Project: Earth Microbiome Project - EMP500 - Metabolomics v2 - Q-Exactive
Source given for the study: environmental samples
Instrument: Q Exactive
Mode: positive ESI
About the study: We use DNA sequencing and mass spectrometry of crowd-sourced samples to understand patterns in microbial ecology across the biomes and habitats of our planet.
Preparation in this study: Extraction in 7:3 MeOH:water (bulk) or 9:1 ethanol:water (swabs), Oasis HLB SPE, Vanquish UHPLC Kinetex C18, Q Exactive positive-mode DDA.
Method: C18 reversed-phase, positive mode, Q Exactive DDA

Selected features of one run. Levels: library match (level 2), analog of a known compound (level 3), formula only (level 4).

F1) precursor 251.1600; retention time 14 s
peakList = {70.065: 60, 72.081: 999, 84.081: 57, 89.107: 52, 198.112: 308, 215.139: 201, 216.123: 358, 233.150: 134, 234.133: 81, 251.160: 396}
C10H23N2O5+; most likely C10H22N2O5 as [M+H]+. No structure assigned. Class: Organooxygen compounds. (p = 1.00).
Structure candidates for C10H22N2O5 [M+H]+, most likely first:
- 0.05 NCCCCNCC(=O)C(O)C(O)C(O)CO (in silico)
- 0.04 NCCCCNC1C(O)OC(CO)C(O)C1O (in silico)
- 0.04 NCCCCNCC1(O)OC(CO)C(O)C1O (in silico)
- 0.03 NCCCCNC(C=O)C(O)C(O)C(O)CO (in silico)
- 0.84 other
Fragment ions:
- m/z 251.160 precursor
- m/z 234.133 C10H20NO5+ (NH3 lost)
- m/z 233.150 C10H21N2O4+ (H2O lost)
- m/z 216.123 C10H18NO4+ (H2O + NH3 lost)
- m/z 215.139 C10H19N2O3+ (2 H2O lost)
- m/z 198.112 C10H16NO3+ (2 H2O + NH3 lost)
- m/z 89.107 C4H13N2+ (C6H10O5 lost)
- m/z 84.081 C5H10N+ (C5H13NO5 lost)
- m/z 72.081 C4H10N+ (C6H13NO5 lost)
- m/z 70.065 C4H8N+ (C6H15NO5 lost)

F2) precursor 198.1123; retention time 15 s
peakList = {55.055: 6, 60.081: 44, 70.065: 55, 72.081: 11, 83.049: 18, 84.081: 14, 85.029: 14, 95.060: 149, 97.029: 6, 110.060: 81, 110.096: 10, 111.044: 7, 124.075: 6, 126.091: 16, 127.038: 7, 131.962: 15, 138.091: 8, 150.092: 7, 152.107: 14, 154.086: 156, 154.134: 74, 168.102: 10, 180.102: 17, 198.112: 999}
Composition C10H16NO3+; not identified further. Possibly formed in the source. (p = 0.95).
Fragment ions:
- m/z 198.112 precursor
- m/z 180.102 C10H14NO2+ (H2O lost)
- m/z 168.102 C9H14NO2+ (CH2O lost)
- m/z 154.086 C8H12NO2+ (C2H4O lost)
- m/z 152.107 C9H14NO+ (CH2O2 lost)
- m/z 150.092 C9H12NO+ (CH4O2 lost)
- m/z 138.091 C8H12NO+ (C2H4O2 lost)
- m/z 127.038 C6H7O3+ (C4H9N lost)
- m/z 126.091 C7H12NO+ (C3H4O2 lost)
- m/z 111.044 C6H7O2+ (C4H9NO lost)
- m/z 110.096 C7H12N+ (C3H4O3 lost)
- m/z 110.060 C6H8NO+ (C4H8O2 lost)
- m/z 97.029 C5H5O2+ (C5H11NO lost)
- m/z 85.029 C4H5O2+ (C6H11NO lost)
- m/z 84.081 C5H10N+ (C5H6O3 lost)
- m/z 83.049 C5H7O+ (C5H9NO2 lost)
- m/z 72.081 C4H10N+ (C6H6O3 lost)
- m/z 70.065 C4H8N+ (C6H8O3 lost)
- m/z 60.081 C3H10N+ (C7H6O3 lost)

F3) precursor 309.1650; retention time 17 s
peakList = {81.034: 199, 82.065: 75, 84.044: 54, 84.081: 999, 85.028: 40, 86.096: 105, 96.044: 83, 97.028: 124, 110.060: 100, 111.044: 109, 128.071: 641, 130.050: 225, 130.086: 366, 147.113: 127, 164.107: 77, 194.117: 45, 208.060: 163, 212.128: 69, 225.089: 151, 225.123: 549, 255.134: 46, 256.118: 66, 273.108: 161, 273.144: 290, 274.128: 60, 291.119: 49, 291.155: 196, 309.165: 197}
Formula C12H24N2O7, ion [M+H]+. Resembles fructosyl-lysine (NC(CCCCNCC(=O)C(O)C(O)C(O)CO)C(=O)O) but not peak for peak; possibly an isomer. Compound class: Organic acids and derivatives / Carboxylic acids and derivatives.
Fragment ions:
- m/z 309.165 precursor
- m/z 291.155 C12H23N2O6+ (H2O lost)
- m/z 273.144 C12H21N2O5+ (2 H2O lost)
- m/z 255.134 C12H19N2O4+ (3 H2O lost)
- m/z 225.123 C11H17N2O3+ (CH8O4 lost)
- m/z 212.128 C11H18NO3+ (CH7NO4 lost)
- m/z 194.117 C11H16NO2+ (CH9NO5 lost)
- m/z 164.107 C10H14NO+ (C2H11NO6 lost)
- m/z 147.113 C6H15N2O2+ (C6H10O5 lost)
- m/z 130.086 C6H12NO2+ (C6H13NO5 lost)
- m/z 128.071 C6H10NO2+ (C6H15NO5 lost)
- m/z 111.044 C6H7O2+ (C6H18N2O5 lost)
- m/z 110.060 C6H8NO+ (C6H17NO6 lost)
- m/z 97.028 C5H5O2+
- m/z 96.044 C5H6NO+
- m/z 86.096 C5H12N+
- m/z 85.028 C4H5O2+
- m/z 84.081 C5H10N+
- m/z 82.065 C5H8N+
- m/z 81.034 C5H5O+

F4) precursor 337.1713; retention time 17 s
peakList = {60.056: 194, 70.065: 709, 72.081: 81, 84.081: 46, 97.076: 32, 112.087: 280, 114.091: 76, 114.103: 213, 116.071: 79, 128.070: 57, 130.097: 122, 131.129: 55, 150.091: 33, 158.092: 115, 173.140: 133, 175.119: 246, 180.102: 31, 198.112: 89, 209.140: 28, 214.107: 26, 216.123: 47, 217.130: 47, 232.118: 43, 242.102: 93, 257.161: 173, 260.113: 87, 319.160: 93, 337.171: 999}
C12H25N4O7+; most likely C12H24N4O7 as [M+H]+. No structure assigned. (p = 1.00).
Structure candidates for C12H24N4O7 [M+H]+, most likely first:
- 0.22 N2-Fructopyranosylarginine, N=C(N)NCCCC(NCC1(O)OCC(O)C(O)C1O)C(=O)O
- 0.09 NC(N)=NCCCC(NCC(=O)C(O)C(O)C(O)CO)C(=O)O
- 0.05 NC(N)=NCCCC(NC1C(O)OC(CO)C(O)C1O)C(=O)O
- 0.64 other
Fragment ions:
- m/z 337.171 precursor
- m/z 260.113 C11H18NO6+ (CH7N3O lost)
- m/z 257.161 C11H21N4O3+ (CH4O4 lost)
- m/z 242.102 C11H16NO5+ (CH9N3O2 lost)
- m/z 232.118 C10H18NO5+ (C2H7N3O2 lost)
- m/z 217.130 C8H17N4O3+ (C4H8O4 lost)
- m/z 216.123 C10H18NO4+ (C2H7N3O3 lost)
- m/z 209.140 C10H17N4O+ (C2H8O6 lost)
- m/z 198.112 C10H16NO3+ (C2H9N3O4 lost)
- m/z 180.102 C10H14NO2+ (C2H11N3O5 lost)
- m/z 175.119 C6H15N4O2+ (C6H10O5 lost)
- m/z 173.140 C7H17N4O+ (C5H8O6 lost)
- m/z 158.092 C6H12N3O2+ (C6H13NO5 lost)
- m/z 150.091 C9H12NO+ (C3H13N3O6 lost)
- m/z 131.129 C5H15N4+
- m/z 130.097 C5H12N3O+
- m/z 128.070 C6H10NO2+
- m/z 116.071 C5H10NO2+
- m/z 114.103 C5H12N3+
- m/z 112.087 C5H10N3+
- m/z 97.076 C5H9N2+
- m/z 84.081 C5H10N+
- m/z 72.081 C4H10N+
- m/z 70.065 C4H8N+

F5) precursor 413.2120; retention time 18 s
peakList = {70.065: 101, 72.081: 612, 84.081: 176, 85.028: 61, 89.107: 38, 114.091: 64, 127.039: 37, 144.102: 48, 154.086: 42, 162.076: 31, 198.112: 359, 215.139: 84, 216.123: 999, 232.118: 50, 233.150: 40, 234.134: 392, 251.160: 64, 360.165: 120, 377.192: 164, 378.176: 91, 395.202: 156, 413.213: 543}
C16H33N2O10+; most likely C16H32N2O10 as [M+H]+. No structure assigned. Class: Organooxygen compounds. (p = 0.97).
Fragment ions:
- m/z 413.213 precursor
- m/z 395.202 C16H31N2O9+ (H2O lost)
- m/z 378.176 C16H28NO9+ (H2O + NH3 lost)
- m/z 377.192 C16H29N2O8+ (2 H2O lost)
- m/z 360.165 C16H26NO8+ (2 H2O + NH3 lost)
- m/z 251.160 C10H23N2O5+ (C6H10O5 lost)
- m/z 234.134 C10H20NO5+ (C6H13NO5 lost)
- m/z 232.118 C10H18NO5+ (C6H15NO5 lost)
- m/z 216.123 C10H18NO4+ (C6H15NO6 lost)
- m/z 215.139 C10H19N2O3+ (C6H14O7 lost)
- m/z 198.112 C10H16NO3+
- m/z 154.086 C8H12NO2+
- m/z 144.102 C7H14NO2+
- m/z 114.091 C6H12NO+
- m/z 85.028 C4H5O2+
- m/z 84.081 C5H10N+
- m/z 72.081 C4H10N+
- m/z 70.065 C4H8N+

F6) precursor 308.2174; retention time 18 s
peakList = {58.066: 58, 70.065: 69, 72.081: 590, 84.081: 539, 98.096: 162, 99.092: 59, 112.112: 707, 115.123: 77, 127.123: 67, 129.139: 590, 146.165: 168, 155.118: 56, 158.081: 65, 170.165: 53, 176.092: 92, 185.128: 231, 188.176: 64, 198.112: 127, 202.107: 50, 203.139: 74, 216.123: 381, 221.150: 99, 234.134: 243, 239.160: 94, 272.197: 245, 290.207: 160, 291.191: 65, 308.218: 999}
C13H30N3O5+; most likely C13H29N3O5 as [M+H]+. No structure assigned. Class: Organooxygen compounds. (p = 0.95).
Fragment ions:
- m/z 308.218 precursor
- m/z 291.191 C13H27N2O5+ (NH3 lost)
- m/z 290.207 C13H28N3O4+ (H2O lost)
- m/z 272.197 C13H26N3O3+ (2 H2O lost)
- m/z 239.160 C9H23N2O5+ (C4H7N lost)
- m/z 234.134 C10H20NO5+ (C3H10N2 lost)
- m/z 221.150 C9H21N2O4+ (C4H9NO lost)
- m/z 216.123 C10H18NO4+ (C3H12N2O lost)
- m/z 203.139 C9H19N2O3+ (C4H11NO2 lost)
- m/z 198.112 C10H16NO3+ (C3H14N2O2 lost)
- m/z 188.176 C9H22N3O+ (C4H8O4 lost)
- m/z 176.092 C7H14NO4+ (C6H16N2O lost)
- m/z 170.165 C9H20N3+ (C4H10O5 lost)
- m/z 158.081 C7H12NO3+ (C6H18N2O2 lost)
- m/z 155.118 C8H15N2O+ (C5H15NO4 lost)
- m/z 146.165 C7H20N3+ (C6H10O5 lost)
- m/z 129.139 C7H17N2+ (C6H13NO5 lost)
- m/z 127.123 C7H15N2+ (C6H15NO5 lost)
- m/z 115.123 C6H15N2+ (C7H15NO5 lost)
- m/z 112.112 C7H14N+ (C6H16N2O5 lost)
- m/z 99.092 C5H11N2+
- m/z 98.096 C6H12N+
- m/z 84.081 C5H10N+
- m/z 72.081 C4H10N+
- m/z 70.065 C4H8N+
- m/z 58.066 C3H8N+

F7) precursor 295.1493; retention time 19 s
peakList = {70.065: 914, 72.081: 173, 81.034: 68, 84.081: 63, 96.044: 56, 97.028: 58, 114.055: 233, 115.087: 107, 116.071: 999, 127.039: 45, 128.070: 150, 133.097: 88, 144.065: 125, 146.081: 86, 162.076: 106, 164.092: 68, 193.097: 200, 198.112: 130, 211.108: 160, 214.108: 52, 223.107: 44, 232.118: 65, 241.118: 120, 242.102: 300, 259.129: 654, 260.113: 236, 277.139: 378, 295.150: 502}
C11H23N2O7+; most likely C11H22N2O7 as [M+H]+. No structure assigned. (p = 1.00).
Structure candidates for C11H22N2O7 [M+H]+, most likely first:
- 0.15 NCCCC(NCC(=O)C(O)C(O)C(O)CO)C(=O)O
- 0.12 NC(CCCNCC(=O)C(O)C(O)C(O)CO)C(=O)O (in silico)
- 0.04 NC(CCCNCC1(O)OCC(O)C(O)C1O)C(=O)O
- 0.69 other
Fragment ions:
- m/z 295.150 precursor
- m/z 277.139 C11H21N2O6+ (H2O lost)
- m/z 260.113 C11H18NO6+ (H2O + NH3 lost)
- m/z 259.129 C11H19N2O5+ (2 H2O lost)
- m/z 242.102 C11H16NO5+ (2 H2O + NH3 lost)
- m/z 241.118 C11H17N2O4+ (3 H2O lost)
- m/z 232.118 C10H18NO5+ (CH5NO2 lost)
- m/z 223.107 C11H15N2O3+ (H8O4 lost)
- m/z 214.108 C10H16NO4+ (CH7NO3 lost)
- m/z 211.108 C10H15N2O3+ (CH8O4 lost)
- m/z 198.112 C10H16NO3+ (CH7NO4 lost)
- m/z 193.097 C10H13N2O2+ (CH10O5 lost)
- m/z 164.092 C6H14NO4+ (C5H9NO3 lost)
- m/z 162.076 C6H12NO4+ (C5H11NO3 lost)
- m/z 146.081 C6H12NO3+ (C5H11NO4 lost)
- m/z 144.065 C6H10NO3+ (C5H13NO4 lost)
- m/z 133.097 C5H13N2O2+ (C6H10O5 lost)
- m/z 128.070 C6H10NO2+ (C5H13NO5 lost)
- m/z 127.039 C6H7O3+ (C5H16N2O4 lost)
- m/z 116.071 C5H10NO2+ (C6H13NO5 lost)
- m/z 115.087 C5H11N2O+ (C6H12O6 lost)
- m/z 114.055 C5H8NO2+ (C6H15NO5 lost)
- m/z 97.028 C5H5O2+ (C6H18N2O5 lost)
- m/z 96.044 C5H6NO+ (C6H17NO6 lost)
- m/z 84.081 C5H10N+
- m/z 81.034 C5H5O+
- m/z 72.081 C4H10N+
- m/z 70.065 C4H8N+

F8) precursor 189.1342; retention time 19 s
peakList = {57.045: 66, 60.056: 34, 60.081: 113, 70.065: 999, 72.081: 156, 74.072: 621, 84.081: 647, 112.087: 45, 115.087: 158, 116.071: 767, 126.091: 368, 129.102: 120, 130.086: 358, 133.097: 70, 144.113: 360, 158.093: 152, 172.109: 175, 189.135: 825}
Tentative: Targinine (C7H16N4O2, [M+H]+), CN=C(N)NCCCC(N)C(=O)O, or a close isomer.
Fragment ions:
- m/z 189.135 precursor
- m/z 172.109 C7H14N3O2+ (NH3 lost)
- m/z 158.093 C6H12N3O2+ (CH5N lost)
- m/z 144.113 C6H14N3O+ (CH3NO lost)
- m/z 133.097 C5H13N2O2+ (C2H4N2 lost)
- m/z 116.071 C5H10NO2+ (C2H7N3 lost)
- m/z 115.087 C5H11N2O+ (C2H6N2O lost)
- m/z 112.087 C5H10N3+ (C2H7NO2 lost)
- m/z 72.081 C4H10N+ (C3H7N3O2 lost)
- m/z 70.065 C4H8N+ (C3H9N3O2 lost)
- m/z 57.045 C2H5N2+ (C5H12N2O2 lost)

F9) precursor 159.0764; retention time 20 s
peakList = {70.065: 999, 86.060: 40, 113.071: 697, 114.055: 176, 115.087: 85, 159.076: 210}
Composition C6H11N2O3+; not identified further. Class: Carboxylic acids and derivatives. (p = 1.00).
Fragment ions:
- m/z 159.076 precursor
- m/z 115.087 C5H11N2O+ (CO2 lost)
- m/z 114.055 C5H8NO2+ (CH3NO lost)
- m/z 113.071 C5H9N2O+ (CH2O2 lost)
- m/z 70.065 C4H8N+ (C2H3NO3 lost)

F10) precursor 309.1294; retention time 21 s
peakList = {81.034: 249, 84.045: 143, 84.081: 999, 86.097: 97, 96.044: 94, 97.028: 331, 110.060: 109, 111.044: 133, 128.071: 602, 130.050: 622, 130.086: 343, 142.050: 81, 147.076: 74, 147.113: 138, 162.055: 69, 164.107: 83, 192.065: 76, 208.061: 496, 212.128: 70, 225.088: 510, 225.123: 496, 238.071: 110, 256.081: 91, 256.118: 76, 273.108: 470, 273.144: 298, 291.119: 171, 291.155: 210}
C11H21N2O8+; most likely C11H20N2O8 as [M+H]+. No structure assigned. (p = 0.99).
Structure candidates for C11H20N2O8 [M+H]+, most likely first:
- 0.48 NC(=O)CCC(NCC(=O)C(O)C(O)C(O)CO)C(=O)O
- 0.52 other
Fragment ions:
- m/z 291.119 C11H19N2O7+ (H2O lost)
- m/z 273.108 C11H17N2O6+ (2 H2O lost)
- m/z 256.081 C11H14NO6+ (2 H2O + NH3 lost)
- m/z 238.071 C11H12NO5+ (H9NO3 lost)
- m/z 225.088 C10H13N2O4+ (CH8O4 lost)
- m/z 208.061 C10H10NO4+ (CH11NO4 lost)
- m/z 192.065 C10H10NO3+ (CH11NO5 lost)
- m/z 164.107 C10H14NO+ (CH7NO7 lost)
- m/z 162.055 C9H8NO2+ (C2H13NO6 lost)
- m/z 147.113 C6H15N2O2+ (C5H6O6 lost)
- m/z 147.076 C5H11N2O3+ (C6H10O5 lost)
- m/z 142.050 C6H8NO3+ (C5H13NO5 lost)
- m/z 130.086 C6H12NO2+ (C5H9NO6 lost)
- m/z 130.050 C5H8NO3+ (C6H13NO5 lost)
- m/z 128.071 C6H10NO2+ (C5H11NO6 lost)
- m/z 111.044 C6H7O2+ (C5H14N2O6 lost)
- m/z 110.060 C6H8NO+ (C5H13NO7 lost)
- m/z 97.028 C5H5O2+
- m/z 96.044 C5H6NO+
- m/z 86.097 C5H12N+
- m/z 84.081 C5H10N+
- m/z 84.045 C4H6NO+
- m/z 81.034 C5H5O+

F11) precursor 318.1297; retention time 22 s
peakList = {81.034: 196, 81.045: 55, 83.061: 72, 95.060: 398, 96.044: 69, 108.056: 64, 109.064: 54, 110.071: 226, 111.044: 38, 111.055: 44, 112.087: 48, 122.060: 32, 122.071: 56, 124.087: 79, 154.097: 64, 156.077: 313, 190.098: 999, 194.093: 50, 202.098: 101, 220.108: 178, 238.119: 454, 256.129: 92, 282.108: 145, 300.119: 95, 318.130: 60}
C12H20N3O7+; most likely C12H19N3O7 as [M+H]+. No structure assigned. (p = 0.99).
Structure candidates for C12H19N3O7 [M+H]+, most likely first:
- 0.20 <small>D</small>-Fructose-<small>L</small>-histidine, O=C(O)C(Cc1cnc[nH]1)NCC(=O)C(O)C(O)C(O)CO
- 0.12 N-(1-Deoxy-1-fructosyl)histidine, O=C(O)C(Cc1c[nH]cn1)NCC1(O)OC(CO)C(O)C1O
- 0.05 O=C(O)C(Cc1cnc[nH]1)NCC1(O)OCC(O)C(O)C1O
- 0.63 other
Fragment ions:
- m/z 318.130 precursor
- m/z 300.119 C12H18N3O6+ (H2O lost)
- m/z 282.108 C12H16N3O5+ (2 H2O lost)
- m/z 256.129 C11H18N3O4+ (CH2O3 lost)
- m/z 238.119 C11H16N3O3+ (CH4O4 lost)
- m/z 220.108 C11H14N3O2+ (CH6O5 lost)
- m/z 202.098 C11H12N3O+ (CH8O6 lost)
- m/z 194.093 C9H12N3O2+ (C3H8O5 lost)
- m/z 190.098 C10H12N3O+ (C2H8O6 lost)
- m/z 156.077 C6H10N3O2+ (C6H10O5 lost)
- m/z 154.097 C7H12N3O+ (C5H8O6 lost)
- m/z 124.087 C6H10N3+ (C6H10O7 lost)
- m/z 122.071 C6H8N3+ (C6H12O7 lost)
- m/z 112.087 C5H10N3+
- m/z 111.055 C5H7N2O+
- m/z 110.071 C5H8N3+
- m/z 108.056 C5H6N3+
- m/z 96.044 C5H6NO+
- m/z 95.060 C5H7N2+
- m/z 83.061 C4H7N2+
- m/z 81.045 C4H5N2+
- m/z 81.034 C5H5O+

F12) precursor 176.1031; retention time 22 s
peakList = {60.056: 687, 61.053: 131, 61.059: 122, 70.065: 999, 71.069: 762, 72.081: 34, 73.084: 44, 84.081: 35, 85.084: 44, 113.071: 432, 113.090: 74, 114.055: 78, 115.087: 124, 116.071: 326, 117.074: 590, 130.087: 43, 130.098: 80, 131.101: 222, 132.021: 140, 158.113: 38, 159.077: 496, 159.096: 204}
Best structure, with high confidence: Citrulline, NC(=O)NCCCC(N)C(=O)O (C6H13N3O3, [M+H]+). Class: Carboxylic acids and derivatives. (p = 0.91).
Structure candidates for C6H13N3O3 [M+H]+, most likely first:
- 0.91 Citrulline, NC(=O)NCCCC(N)C(=O)O
- 0.09 other
Fragment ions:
- m/z 159.077 C6H11N2O3+ (NH3 lost)
- m/z 130.098 C5H12N3O+ (CH2O2 lost)
- m/z 116.071 C5H10NO2+ (CH4N2O lost)
- m/z 115.087 C5H11N2O+ (CH3NO2 lost)
- m/z 114.055 C5H8NO2+ (CH6N2O lost)
- m/z 113.071 C5H9N2O+ (CH5NO2 lost)
- m/z 70.065 C4H8N+ (C2H6N2O3 lost)

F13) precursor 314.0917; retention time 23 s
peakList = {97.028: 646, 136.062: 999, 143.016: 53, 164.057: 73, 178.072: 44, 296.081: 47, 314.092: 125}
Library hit: 5'-Deoxy-5'-(methylsulfinyl)adenosine; C11H15N5O4S; [M+H]+; CS(=O)CC1OC(n2cnc3c(N)ncnc32)C(O)C1O. Isomers are not excluded. Compound class: 5'-deoxyribonucleosides.
Fragment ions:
- m/z 314.092 precursor
- m/z 178.072 C7H8N5O+ (C4H8O3S lost)
- m/z 164.057 C6H6N5O+ (C5H10O3S lost)
- m/z 143.016 C6H7O2S+ (C5H9N5O2 lost)
- m/z 136.062 C5H6N5+ protonated adenine
- m/z 97.028 C5H5O2+

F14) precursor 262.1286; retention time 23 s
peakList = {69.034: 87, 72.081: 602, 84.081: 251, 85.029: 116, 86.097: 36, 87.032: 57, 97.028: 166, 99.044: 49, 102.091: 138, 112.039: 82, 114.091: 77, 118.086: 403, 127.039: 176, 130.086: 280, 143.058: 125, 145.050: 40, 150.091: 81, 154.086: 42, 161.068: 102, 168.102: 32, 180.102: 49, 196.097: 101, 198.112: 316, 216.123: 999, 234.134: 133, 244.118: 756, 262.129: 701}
Composition C11H20NO6+; not identified further. Class: Carboxylic acids and derivatives. (p = 1.00).
Structure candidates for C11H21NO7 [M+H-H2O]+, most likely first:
- 0.16 N-(1-Deoxy-1-fructosyl)valine, CC(C)C(NCC1(O)OC(CO)C(O)C1O)C(=O)O
- 0.10 CC(C)C(NCC(=O)C(O)C(O)C(O)CO)C(=O)O
- 0.04 N-(1-deoxy-fructopyranos-1-yl)-valine betaine, CC(C)C(NCC1(O)OCC(O)C(O)C1O)C(=O)O
- 0.70 other
Fragment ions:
- m/z 262.129 precursor
- m/z 244.118 C11H18NO5+ (H2O lost)
- m/z 234.134 C10H20NO5+ (CO lost)
- m/z 216.123 C10H18NO4+ (CH2O2 lost)
- m/z 198.112 C10H16NO3+ (CH2O2 + H2O lost)
- m/z 196.097 C10H14NO3+ (CH6O3 lost)
- m/z 180.102 C10H14NO2+ (CH6O4 lost)
- m/z 154.086 C8H12NO2+ (C3H8O4 lost)
- m/z 150.091 C9H12NO+ (C2H8O5 lost)
- m/z 145.050 C6H9O4+ (C5H11NO2 lost)
- m/z 130.086 C6H12NO2+ (C5H8O4 lost)
- m/z 127.039 C6H7O3+ (C5H13NO3 lost)
- m/z 118.086 C5H12NO2+ (C6H8O4 lost)
- m/z 114.091 C6H12NO+ (C5H8O5 lost)
- m/z 112.039 C5H6NO2+ (C6H14O4 lost)
- m/z 102.091 C5H12NO+ (C6H8O5 lost)
- m/z 99.044 C5H7O2+ (C6H13NO4 lost)
- m/z 97.028 C5H5O2+ (C6H15NO4 lost)
- m/z 85.029 C4H5O2+ (C7H15NO4 lost)
- m/z 84.081 C5H10N+ (C6H10O6 lost)
- m/z 72.081 C4H10N+ (C7H10O6 lost)
- m/z 69.034 C4H5O+ (C7H15NO5 lost)

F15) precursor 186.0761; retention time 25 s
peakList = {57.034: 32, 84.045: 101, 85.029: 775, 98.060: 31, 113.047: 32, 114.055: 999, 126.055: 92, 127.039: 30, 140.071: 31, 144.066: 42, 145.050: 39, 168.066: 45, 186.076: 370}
Composition C8H12NO4+; not identified further. (p = 0.99).
Fragment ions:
- m/z 186.076 precursor
- m/z 168.066 C8H10NO3+ (H2O lost)
- m/z 144.066 C6H10NO3+ (C2H2O lost)
- m/z 126.055 C6H8NO2+ (C2H4O2 lost)
- m/z 114.055 C5H8NO2+ (C3H4O2 lost)
- m/z 85.029 C4H5O2+ (C4H7NO2 lost)
- m/z 84.045 C4H6NO+ (C4H6O3 lost)

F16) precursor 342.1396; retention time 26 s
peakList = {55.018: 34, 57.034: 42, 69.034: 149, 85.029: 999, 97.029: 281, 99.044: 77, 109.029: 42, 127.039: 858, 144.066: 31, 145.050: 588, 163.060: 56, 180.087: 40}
C12H24NO10+; most likely C12H20O10 as [M+NH4]+. No structure assigned. (p = 0.98).
Structure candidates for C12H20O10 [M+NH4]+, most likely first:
- 0.11 bis-fructose 2',1:2,1'-dianhydride, OCC1OC2(COC3(CO2)OC(CO)C(O)C3O)C(O)C1O
- 0.10 OCC1OC(O)C(O)C(O)C1OC1OC2COC(C2O)C1O
- 0.10 OCC1OC2OCC3(OCC(O)C(O)C3O)OC2C(O)C1O
- 0.10 OCC1OC2OC3C(OC(CO)C(O)C3O)OC2C(O)C1O
- 0.09 OCC1OC2OCC3(OC(CO)C(O)C3O)OC2C(O)C1O
- 0.50 other
Fragment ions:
- m/z 163.060 C6H11O5+ (C6H13NO5 lost)
- m/z 145.050 C6H9O4+ (C6H15NO6 lost)
- m/z 127.039 C6H7O3+
- m/z 109.029 C6H5O2+
- m/z 99.044 C5H7O2+
- m/z 97.029 C5H5O2+
- m/z 85.029 C4H5O2+
- m/z 69.034 C4H5O+
- m/z 57.034 C3H5O+

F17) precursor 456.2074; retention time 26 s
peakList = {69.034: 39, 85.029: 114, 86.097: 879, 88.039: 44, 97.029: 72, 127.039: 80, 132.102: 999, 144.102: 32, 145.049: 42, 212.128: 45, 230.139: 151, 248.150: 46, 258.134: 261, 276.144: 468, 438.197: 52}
Composition C18H34NO12+; not identified further. (p = 0.99).
Fragment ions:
- m/z 438.197 C18H32NO11+ (H2O lost)
- m/z 276.144 C12H22NO6+ (C6H12O6 lost)
- m/z 258.134 C12H20NO5+ (C6H14O7 lost)
- m/z 230.139 C11H20NO4+
- m/z 212.128 C11H18NO3+
- m/z 145.049 C6H9O4+
- m/z 132.102 C6H14NO2+
- m/z 127.039 C6H7O3+
- m/z 97.029 C5H5O2+
- m/z 88.039 C3H6NO2+
- m/z 86.097 C5H12N+
- m/z 85.029 C4H5O2+

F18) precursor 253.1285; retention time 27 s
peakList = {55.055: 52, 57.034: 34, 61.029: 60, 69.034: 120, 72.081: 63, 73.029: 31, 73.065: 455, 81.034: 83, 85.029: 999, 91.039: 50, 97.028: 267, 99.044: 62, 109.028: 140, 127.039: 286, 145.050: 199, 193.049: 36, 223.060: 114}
C10H21O7+; most likely C10H20O7 as [M+H]+. No structure assigned. (p = 0.97).
Fragment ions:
- m/z 127.039 C6H7O3+ (C4H14O4 lost)
- m/z 109.028 C6H5O2+ (C4H16O5 lost)
- m/z 99.044 C5H7O2+ (C5H14O5 lost)
- m/z 97.028 C5H5O2+ (C5H16O5 lost)
- m/z 91.039 C3H7O3+ (C7H14O4 lost)
- m/z 85.029 C4H5O2+ (C6H16O5 lost)
- m/z 81.034 C5H5O+ (C5H16O6 lost)
- m/z 73.065 C4H9O+ (C6H12O6 lost)
- m/z 69.034 C4H5O+ (C6H16O6 lost)
- m/z 61.029 C2H5O2+ (C8H16O5 lost)
- m/z 55.055 C4H7+ (C6H14O7 lost)

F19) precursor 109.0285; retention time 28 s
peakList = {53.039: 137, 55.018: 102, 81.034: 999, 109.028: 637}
Composition C6H5O2+; not identified further. (p = 1.00).
Structure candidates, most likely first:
- 0.27 1,4-benzoquinone, O=C1C=CC(=O)C=C1 as [M+H]+
- 0.10 5-Hydroxymethyl-2-furancarboxaldehyde, O=Cc1ccc(CO)o1 as [M+H-H2O]+
- 0.06 1,2-Benzoquinone, O=C1C=CC=CC1=O as [M+H]+
- 0.57 other
Fragment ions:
- m/z 109.028 precursor
- m/z 81.034 C5H5O+ (CO lost)
- m/z 55.018 C3H3O+ (C3H2O lost)
- m/z 53.039 C4H5+ (C2O2 lost)

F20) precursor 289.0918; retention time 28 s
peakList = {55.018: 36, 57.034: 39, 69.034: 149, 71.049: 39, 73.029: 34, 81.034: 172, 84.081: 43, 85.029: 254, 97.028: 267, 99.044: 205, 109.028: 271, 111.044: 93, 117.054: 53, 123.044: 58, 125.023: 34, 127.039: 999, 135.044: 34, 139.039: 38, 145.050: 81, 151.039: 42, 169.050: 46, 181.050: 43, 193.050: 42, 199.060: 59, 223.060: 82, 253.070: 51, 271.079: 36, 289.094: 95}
Composition C12H17O8+; not identified further. (p = 1.00).
Fragment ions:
- m/z 289.094 precursor
- m/z 253.070 C12H13O6+ (2 H2O lost)
- m/z 223.060 C11H11O5+ (CH6O3 lost)
- m/z 199.060 C9H11O5+ (C3H6O3 lost)
- m/z 193.050 C10H9O4+ (C2H8O4 lost)
- m/z 181.050 C9H9O4+ (C3H8O4 lost)
- m/z 169.050 C8H9O4+ (C4H8O4 lost)
- m/z 151.039 C8H7O3+ (C4H10O5 lost)
- m/z 145.050 C6H9O4+ (C6H8O4 lost)
- m/z 127.039 C6H7O3+ (C6H10O5 lost)
- m/z 123.044 C7H7O2+ (C5H10O6 lost)
- m/z 117.054 C5H9O3+ (C7H8O5 lost)
- m/z 111.044 C6H7O2+ (C6H10O6 lost)
- m/z 109.028 C6H5O2+ (C6H12O6 lost)
- m/z 99.044 C5H7O2+ (C7H10O6 lost)
- m/z 97.028 C5H5O2+ (C7H12O6 lost)
- m/z 85.029 C4H5O2+
- m/z 81.034 C5H5O+
- m/z 69.034 C4H5O+

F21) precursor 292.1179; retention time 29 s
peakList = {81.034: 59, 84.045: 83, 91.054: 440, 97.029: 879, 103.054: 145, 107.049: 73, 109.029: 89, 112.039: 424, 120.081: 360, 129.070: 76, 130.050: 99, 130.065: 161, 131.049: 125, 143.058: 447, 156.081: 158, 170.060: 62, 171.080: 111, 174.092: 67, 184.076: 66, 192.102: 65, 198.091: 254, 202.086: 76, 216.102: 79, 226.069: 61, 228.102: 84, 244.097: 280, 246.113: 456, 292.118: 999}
Ion formula probably C15H18NO5+. (p = 0.78).
Fragment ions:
- m/z 292.118 precursor
- m/z 246.113 C14H16NO3+ (CH2O2 lost)
- m/z 244.097 C14H14NO3+ (CH4O2 lost)
- m/z 228.102 C14H14NO2+ (CH2O2 + H2O lost)
- m/z 216.102 C13H14NO2+ (C2H4O3 lost)
- m/z 202.086 C12H12NO2+ (C3H6O3 lost)
- m/z 198.091 C13H12NO+ (C2H6O4 lost)
- m/z 192.102 C11H14NO2+ (C4H4O3 lost)
- m/z 184.076 C12H10NO+ (C3H8O4 lost)
- m/z 174.092 C11H12NO+ (C4H6O4 lost)
- m/z 171.080 C12H11O+ (C3H7NO4 lost)
- m/z 170.060 C11H8NO+ (C4H10O4 lost)
- m/z 156.081 C11H10N+ (C4H8O5 lost)
- m/z 131.049 C9H7O+ (C6H11NO4 lost)
- m/z 130.065 C9H8N+ (C6H10O5 lost)
- m/z 130.050 C5H8NO3+ (C10H10O2 lost)
- m/z 129.070 C10H9+ (C5H9NO5 lost)
- m/z 120.081 C8H10N+ (C7H8O5 lost)
- m/z 112.039 C5H6NO2+ (C10H12O3 lost)
- m/z 109.029 C6H5O2+ (C9H13NO3 lost)
- m/z 107.049 C7H7O+ (C8H11NO4 lost)
- m/z 103.054 C8H7+ (C7H11NO5 lost)
- m/z 97.029 C5H5O2+ (C10H13NO3 lost)
- m/z 91.054 C7H7+
- m/z 84.045 C4H6NO+
- m/z 81.034 C5H5O+

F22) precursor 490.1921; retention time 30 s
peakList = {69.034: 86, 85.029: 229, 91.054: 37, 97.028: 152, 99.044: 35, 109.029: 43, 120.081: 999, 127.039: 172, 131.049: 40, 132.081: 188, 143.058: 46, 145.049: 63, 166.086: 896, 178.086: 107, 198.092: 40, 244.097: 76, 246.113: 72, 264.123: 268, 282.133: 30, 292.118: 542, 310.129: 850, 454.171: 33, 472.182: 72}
Composition C21H32NO12+; not identified further. Class: Carboxylic acids and derivatives. (p = 1.00).
Fragment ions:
- m/z 472.182 C21H30NO11+ (H2O lost)
- m/z 310.129 C15H20NO6+ (C6H12O6 lost)
- m/z 292.118 C15H18NO5+ (C6H14O7 lost)
- m/z 264.123 C14H18NO4+
- m/z 246.113 C14H16NO3+
- m/z 244.097 C14H14NO3+
- m/z 198.092 C13H12NO+
- m/z 178.086 C10H12NO2+
- m/z 166.086 C9H12NO2+
- m/z 145.049 C6H9O4+
- m/z 132.081 C9H10N+
- m/z 127.039 C6H7O3+
- m/z 120.081 C8H10N+
- m/z 109.029 C6H5O2+
- m/z 97.028 C5H5O2+
- m/z 85.029 C4H5O2+
- m/z 69.034 C4H5O+
